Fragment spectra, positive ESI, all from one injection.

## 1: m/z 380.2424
strong (>30%): 380.2422 [C19H35NNaO5+ (precursor)]
medium (5-30%): 128.0322 [C3H7NNaO3+] 362.2327 [C19H33NNaO4+ (loss of H2O)]
weak (<5%): 69.9885 97.9050
Result: C19H35NNaO5+; most likely C19H35NO5 as [M+Na]+. No structure assigned. This ion alone may not settle the call. Estimated probability 0.92. Retention 454 s.

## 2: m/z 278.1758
strong (>30%): 120.0811 [C8H10N+ phenylalanine immonium] 166.0867 [C9H12NO2+ from *NC(Cc1ccccc1)C(=O)O]
medium (5-30%): 95.0858 [C7H11+ (loss of C9H13NO3)] 213.9231
weak (<5%): 131.0495 [C9H7O+ (loss of C7H17NO2)] 149.0600 [C9H9O2+ from *C(Cc1ccccc1)C(=O)O] 183.9126 231.9340 236.9390
Result: [M+H]+ of Phe-C7:0 (C16H23NO3); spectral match. C(CCC)CCC(=O)NC(Cc1ccccc1)C(=O)O. Retention 445 s.

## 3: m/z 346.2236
strong (>30%): 84.0447 [C4H6NO+] 102.0553 [C4H8NO2+] 130.0503 [C5H8NO3+] 148.0608 [C5H10NO4+ (loss of C12H22O2)]
medium (5-30%): 83.0859 [C6H11+] 97.1014 [C7H13+] 163.1486 [C12H19+ (loss of C5H13NO6)] 181.1592 [C12H21O+ (loss of C5H11NO5)] 328.2130 [C17H30NO5+ (loss of H2O)] 346.2231 [C17H32NO6+ (precursor)]
Result: C17H32NO6+; most likely C17H31NO6 as [M+H]+. No structure assigned. Estimated probability 1.00. Retention 453 s.

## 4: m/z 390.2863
strong (>30%): 106.0501 [C3H8NO3+]
medium (5-30%): 60.0450 [C2H6NO+] 88.0395 [C3H6NO2+] 354.2649 [C20H36NO4+ (loss of 2 H2O)]
weak (<5%): 69.0703 [C5H9+] 81.0701 [C6H9+] 83.0858 [C6H11+] 95.0856 [C7H11+] 109.1017 [C8H13+] 336.2544
Result: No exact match. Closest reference: 3-hydroxyhexadecanoyl serine, CCCCCCCCCCCCCC(O)CC(=O)NC(CO)C(=O)O ([M+H]+ 360.2744), shifted by +30.0106 (+CH2O). Formula C20H39NO6, [M+H]+. The scaffold is a hypothesis. Retention 407 s.

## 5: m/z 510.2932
strong (>30%): 85.0287 [C4H5O2+] 101.0236 [C4H5O3+] 119.0341 [C4H7O4+] 127.0393 [C6H7O3+] 213.1855 [C13H25O2+]
medium (5-30%): 109.0286 [C6H5O2+] 145.0499 [C6H9O4+] 195.1748 [C13H23O+] 245.0660 [C10H13O7+] 263.0767 [C10H15O8+]
Result: C23H44NO11+; most likely C23H40O11 as [M+NH4]+. No structure assigned. Estimated probability 0.98. Retention 401 s.

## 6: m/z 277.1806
strong (>30%): 93.0702 [C7H9+ (loss of C10H16O3)] 107.0857 [C8H11+ (loss of C9H14O3)] 119.0858 [C9H11+ (loss of C8H14O3)] 145.1014 [C11H13+ (loss of C6H12O3)] 157.1017 [C12H13+ (loss of C5H12O3)] 159.1173 [C12H15+ (loss of C5H10O3)] 199.1487 [C15H19+ (loss of C2H6O3)] 213.1643 [C16H21+ (loss of CH2O2 + H2O)] 259.1700 [C17H23O2+ (loss of H2O)] 277.1808 [C17H25O3+ (precursor)]
Result: Ion formula C17H25O3+; adduct and structure open. Estimated probability 1.00. Retention 407 s.

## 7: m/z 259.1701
strong (>30%): 199.1485 [C15H19+ (loss of C2H4O2)] 259.1699 [C17H23O2+ (precursor)]
medium (5-30%): 105.0702 [C8H9+ (loss of C9H14O2)] 143.0857 [C11H11+ (loss of C6H12O2)] 145.1014 [C11H13+ (loss of C6H10O2)] 157.1015 [C12H13+ (loss of C5H10O2)] 159.1174 [C12H15+ (loss of C5H8O2)] 197.1330 [C15H17+ (loss of C2H6O2)] 213.1642 [C16H21+ (loss of CH2O2)] 241.1587 [C17H21O+ (loss of H2O)]
Result: Ion formula C17H23O2+; adduct and structure open. Estimated probability 1.00. May be an in-source fragment of scan 6. Retention 408 s.

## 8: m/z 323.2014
strong (>30%): 105.0701 [C8H9+] 129.0702 [C10H9+ (loss of C12H18O2)] 131.0858 [C10H11+ (loss of C12H16O2)] 155.0857 [C12H11+ (loss of C10H16O2)] 169.1012 [C13H13+ (loss of C9H14O2)] 171.1173 [C13H15+ (loss of C9H12O2)] 211.1493 [C16H19+ (loss of C6H8O2)] 212.1563 [C16H20+•] 237.1649 [C18H21+ (loss of C4H6O2)] 323.2014 [C22H27O2+ (precursor)]
Result: Ion formula C22H27O2+; adduct and structure open. Estimated probability 1.00. Retention 422 s.

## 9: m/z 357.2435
strong (>30%): 145.1015 [C11H13+] 157.1016 [C12H13+] 159.1172 [C12H15+ (loss of C11H18O3)] 199.1490 [C15H19+ (loss of C8H14O3)] 213.1645 [C16H21+ (loss of C7H12O3)] 253.1955 [C19H25+ (loss of C4H8O3)] 357.2433 [C23H33O3+ (precursor)]
medium (5-30%): 211.1487 [C16H19+ (loss of C7H14O3)] 255.2113 [C19H27+ (loss of C4H6O3)] 339.2321 [C23H31O2+ (loss of H2O)]
Result: Ion formula C23H33O3+; adduct and structure open. Estimated probability 1.00. Retention 424 s.

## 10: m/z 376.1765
strong (>30%): 69.0340 [C4H5O+] 91.0544 [C7H7+] 147.0655 [C6H11O4+]
medium (5-30%): 81.0338 [C5H5O+] 83.0494 [C5H7O+] 105.0337 [C7H5O+] 106.0501 107.0494 [C7H7O+] 111.0444 [C6H7O2+] 129.0549 [C6H9O3+]
Result: C20H26NO6+; most likely C20H22O6 as [M+NH4]+. No structure assigned. Estimated probability 0.99. Retention 384 s.
Candidates for C20H22O6 [M+NH4]+, with the chance of each: OCC(O)C1OC(c2ccccc2)OC2COC(c3ccccc3)OC21 (0.15) | OCC1OC(c2ccccc2)OC2C(CO)OC(c3ccccc3)OC12 (0.09) | OCC1OC(c2ccccc2)OCC(O)C2OC(c3ccccc3)OC12 (0.06) | OC1COC(c2ccccc2)OCC2OC(c3ccccc3)OC2C1O (0.05) | OC1COC(c2ccccc2)OC(C2COC(c3ccccc3)O2)C1O (0.05) | not listed (0.60)

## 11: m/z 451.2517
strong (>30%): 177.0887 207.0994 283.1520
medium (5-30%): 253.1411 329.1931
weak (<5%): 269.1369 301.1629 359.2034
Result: Unassigned. Retention 386 s.

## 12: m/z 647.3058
strong (>30%): 95.0857 [C7H11+] 117.0701 [C9H9+] 129.0703 [C10H9+] 131.0858 [C10H11+] 213.1643 [C16H21+] 367.2278 [C24H31O3+]
medium (5-30%): 95.0493 [C6H7O+] 143.0860 [C11H11+] 157.1014 [C12H13+] 171.1167 [C13H15+]
Result: Ion formula C34H47O12+; adduct and structure open. Estimated probability 0.96. Retention 444 s.

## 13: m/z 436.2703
strong (>30%): 67.0547 [C5H7+] 79.0546 [C6H7+] 81.0702 [C6H9+] 91.0545 [C7H7+] 93.0701 [C7H9+] 95.0857 [C7H11+] 105.0701 [C8H9+] 117.0701 [C9H9+] 129.0702 [C10H9+] 131.0859 [C10H11+]
Result: C24H38NO6+; most likely C24H34O6 as [M+NH4]+. No structure assigned. Estimated probability 0.95. Retention 412 s.
Candidates for C24H34O6 [M+NH4]+, with the chance of each: Bamemacrolactin E, CC1CCCC=CC=CC(O)CC(O)C(O)C=CC=CC(O)CC=CC=CC(=O)O1 (0.19) | Macrolactin X, CC1CCCC(O)C=CC2OC2CC(O)CC=CC=CC(O)CC=CC=CC(=O)O1 (0.04) | not listed (0.77)

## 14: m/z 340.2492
strong (>30%): 106.0502 [C3H8NO3+]
medium (5-30%): 60.0450 [C2H6NO+] 81.0703 [C6H9+] 88.0396 [C3H6NO2+] 95.0858 [C7H11+] 340.2493 [C19H34NO4+ (precursor)]
weak (<5%): 67.0548 [C5H7+] 109.1015 [C8H13+] 135.1173 [C10H15+] 217.1957
Result: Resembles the [M+H]+ spectrum of FA 15:1 amide of serine (m/z 328.2482); the precursor differs by +C. So [M+H]+ of C19H33NO4. Retention 454 s.

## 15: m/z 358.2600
strong (>30%): 106.0502 [C3H8NO3+]
medium (5-30%): 60.0450 [C2H6NO+] 81.0702 [C6H9+] 88.0396 [C3H6NO2+] 95.0858 [C7H11+] 340.2492 [C19H34NO4+ (loss of H2O)]
weak (<5%): 109.1015 [C8H13+] 121.1015 [C9H13+] 135.1171 [C10H15+] 217.1959 [C16H25+ (loss of C3H11NO5)]
Result: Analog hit: 3-hydroxyhexadecanoyl serine | CCCCCCCCCCCCCC(O)CC(=O)NC(CO)C(=O)O | [M+H]+ | delta -2.0157 | -H2. Likely C19H35NO5, observed as [M+H]+. Suggests two fewer hydrogens (one more ring or double bond). Retention 452 s.

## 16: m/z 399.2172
strong (>30%): 81.0703 [C6H9+] 93.0702 [C7H9+] 107.0494 [C7H7O+] 399.2158 [C24H31O5+ (precursor)]
medium (5-30%): 79.0545 [C6H7+] 91.0544 [C7H7+] 105.0706 [C8H9+] 117.0701 [C9H9+] 131.0860 [C10H11+] 143.0856 [C11H11+]
Result: Level 4: C24H31O5+. Retention 420 s.

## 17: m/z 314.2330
strong (>30%): 106.0501 [C3H8NO3+]
medium (5-30%): 60.0450 [C2H6NO+] 88.0396 [C3H6NO2+] 95.0857 [C7H11+] 314.2325 [C17H32NO4+ (precursor)]
weak (<5%): 67.0547 69.0704 [C5H9+] 109.1016 121.1016 [C9H13+ (loss of C8H19NO4)] 296.2227
Result: Ion formula C17H32NO4+; adduct and structure open. Estimated probability 0.99. Retention 408 s.

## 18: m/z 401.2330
strong (>30%): 67.0547 [C5H7+] 81.0703 [C6H9+] 95.0858 [C7H11+] 97.1014 [C7H13+] 105.0703 [C8H9+] 117.0701 [C9H9+] 129.0702 [C10H9+] 131.0859 [C10H11+] 143.0859 [C11H11+] 155.0860 [C12H11+]
Result: Ion formula C24H33O5+; adduct and structure open. Estimated probability 1.00. Retention 411 s.

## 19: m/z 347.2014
strong (>30%): 347.2014 [C24H27O2+ (precursor)]
medium (5-30%): 81.0702 [C6H9+] 105.0702 [C8H9+] 169.1019 [C13H13+ (loss of C11H14O2)] 181.1016 [C14H13+ (loss of C10H14O2)] 193.1015 [C15H13+ (loss of C9H14O2)] 207.1176 [C16H15+ (loss of C8H12O2)] 235.1491 [C18H19+ (loss of C6H8O2)] 236.1571 [C18H20+•] 329.1908 [C24H25O+ (loss of H2O)]
Result: Ion formula C24H27O2+; adduct and structure open. Estimated probability 0.98. Retention 411 s.

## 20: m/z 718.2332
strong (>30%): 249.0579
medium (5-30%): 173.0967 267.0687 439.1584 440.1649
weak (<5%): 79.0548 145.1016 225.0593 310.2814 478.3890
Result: Unknown. Retention 457 s.

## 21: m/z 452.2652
strong (>30%): 67.0547 [C5H7+] 79.0546 [C6H7+] 81.0338 [C5H5O+] 91.0546 [C7H7+] 107.0496 [C7H7O+] 117.0703 [C9H9+] 131.0860 [C10H11+] 145.0652 [C10H9O+] 145.1016 [C11H13+] 173.0965 [C12H13O+]
Result: C24H38NO7+; most likely C24H34O7 as [M+NH4]+. No structure assigned. Estimated probability 0.97. Retention 439 s.

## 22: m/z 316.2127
strong (>30%): 169.1591 [C11H21O+ (loss of C5H9NO4)] 197.1541 [C12H21O2+ (loss of C4H9NO3)]
medium (5-30%): 57.0705 [C4H9+] 71.0496 [C4H7O+] 95.0857 [C7H11+] 102.0551 [C4H8NO2+] 120.0658 [C4H10NO3+ (loss of C12H20O2)] 161.1328 [C12H17+ (loss of C4H13NO5)] 179.1435 [C12H19O+ (loss of C4H11NO4)] 298.2026 [C16H28NO4+ (loss of H2O)]
Result: C16H30NO5+; most likely C16H29NO5 as [M+H]+. No structure assigned. Estimated probability 1.00. Retention 414 s.

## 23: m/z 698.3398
strong (>30%): 105.0703 [C8H9+] 133.1014 [C10H13+] 217.0865 [C13H13O3+] 383.2229 [C24H31O4+]
medium (5-30%): 81.0702 [C6H9+] 91.0545 [C7H7+] 107.0494 [C7H7O+] 107.0856 [C8H11+] 117.0701 [C9H9+] 365.2110 [C24H29O3+]
Result: C34H52NO14+; most likely C34H48O14 as [M+NH4]+. No structure assigned. Estimated probability 0.99. Retention 443 s.

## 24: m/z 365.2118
strong (>30%): 67.0547 [C5H7+] 91.0544 [C7H7+] 105.0701 [C8H9+] 107.0495 [C7H7O+] 129.0703 [C10H9+] 145.0651 [C10H9O+] 255.1008 365.2107 [C24H29O3+ (precursor)]
medium (5-30%): 79.0546 [C6H7+] 133.0648 [C9H9O+]
Result: Ion formula C24H29O3+; adduct and structure open. Estimated probability 0.91. Retention 423 s.

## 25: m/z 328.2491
strong (>30%): 106.0501 [C3H8NO3+]
medium (5-30%): 60.0450 [C2H6NO+] 74.0605 [C3H8NO+] 88.0396 [C3H6NO2+] 102.0553 [C4H8NO2+] 120.0658 [C4H10NO3+] 328.2491 [C18H34NO4+ (precursor)]
weak (<5%): 69.0703 83.0859 310.2381
Result: C18H34NO4+; most likely C18H33NO4 as [M+H]+. No structure assigned. Class: Carboxylic acids and derivatives. Estimated probability 0.92. Retention 425 s.

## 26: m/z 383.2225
strong (>30%): 79.0546 [C6H7+] 81.0702 [C6H9+] 91.0544 [C7H7+] 93.0701 [C7H9+] 105.0702 [C8H9+] 107.0494 [C7H7O+] 117.0702 [C9H9+] 131.0859 [C10H11+] 145.0652 [C10H9O+] 145.1015 [C11H13+]
Result: Level 3: related to the [M+H]+ ion of Bufarenogin, CC12CCC(O)CC1CCC1C2C(=O)C(O)C2(C)C(c3ccc(=O)oc3)CCC12O, with -H2O2 (-34.0055 Da). Ion C24H31O4+, neutral C24H30O4. The formula is firmer than the structure. Co-elutes with scan 23, which gives this ion as a fragment: possibly formed in the source. Retention 440 s.

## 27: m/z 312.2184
strong (>30%): 81.0703 [C6H9+] 93.0700 [C7H9+] 121.1016 [C9H13+ (loss of C8H17NO4)] 135.1171 [C10H15+ (loss of C7H15NO4)] 145.1016 [C11H13+ (loss of C6H17NO4)] 163.1120 [C11H15O+ (loss of C6H15NO3)] 180.1388 [C11H18NO+ (loss of C6H12O3)] 294.2069 [C17H28NO3+ (loss of H2O)]
medium (5-30%): 107.0857 [C8H11+] 125.0965 [C8H13O+ (loss of C9H17NO3)]
Result: Ion formula C17H30NO4+; adduct and structure open. Estimated probability 0.99. Retention 409 s.

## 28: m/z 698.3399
strong (>30%): 93.0700 [C7H9+] 121.0651 [C8H9O+] 131.0859 [C10H11+] 365.2122 [C24H29O3+] 383.2223 [C24H31O4+]
medium (5-30%): 79.0546 [C6H7+] 81.0703 [C6H9+] 91.0544 [C7H7+] 105.0700 [C8H9+] 117.0702 [C9H9+]
Result: C34H52NO14+; most likely C34H48O14 as [M+NH4]+. No structure assigned. Estimated probability 0.95. Retention 389 s.

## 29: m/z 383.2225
strong (>30%): 67.0548 [C5H7+] 79.0546 [C6H7+] 81.0702 [C6H9+] 91.0544 [C7H7+] 93.0701 [C7H9+] 95.0857 [C7H11+] 105.0701 [C8H9+] 117.0702 [C9H9+] 129.0702 [C10H9+] 131.0858 [C10H11+]
Result: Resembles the [M+H-2H2O]+ spectrum of Iloprost (CC#CCC(C)C(O)C=CC1C(O)CC2CC(=CCCCC(=O)O)CC21, m/z 325.2162); the precursor differs by +C2H2O2. Ion formula C24H31O4+. The scaffold is a hypothesis. Retention 412 s.

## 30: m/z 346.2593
strong (>30%): 106.0501 [C3H8NO3+]
medium (5-30%): 60.0450 [C2H6NO+] 88.0396 [C3H6NO2+] 328.2489 [C18H34NO4+ (loss of H2O)]
weak (<5%): 95.0857 [C7H11+] 109.1014 [C8H13+] 121.1009 [C9H13+] 310.2385 [C18H32NO3+ (loss of 2 H2O)]
Result: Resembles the [M+H]+ spectrum of 3-hydroxyhexadecanoyl serine (CCCCCCCCCCCCCC(O)CC(=O)NC(CO)C(=O)O, m/z 360.2744); the precursor differs by -CH2. Likely C18H35NO5, observed as [M+H]+. Reads as one CH2 fewer (demethylated form or lower homolog). Retention 442 s.

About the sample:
Source given for the study: AH 48
Instrument: Q Exactive
Project: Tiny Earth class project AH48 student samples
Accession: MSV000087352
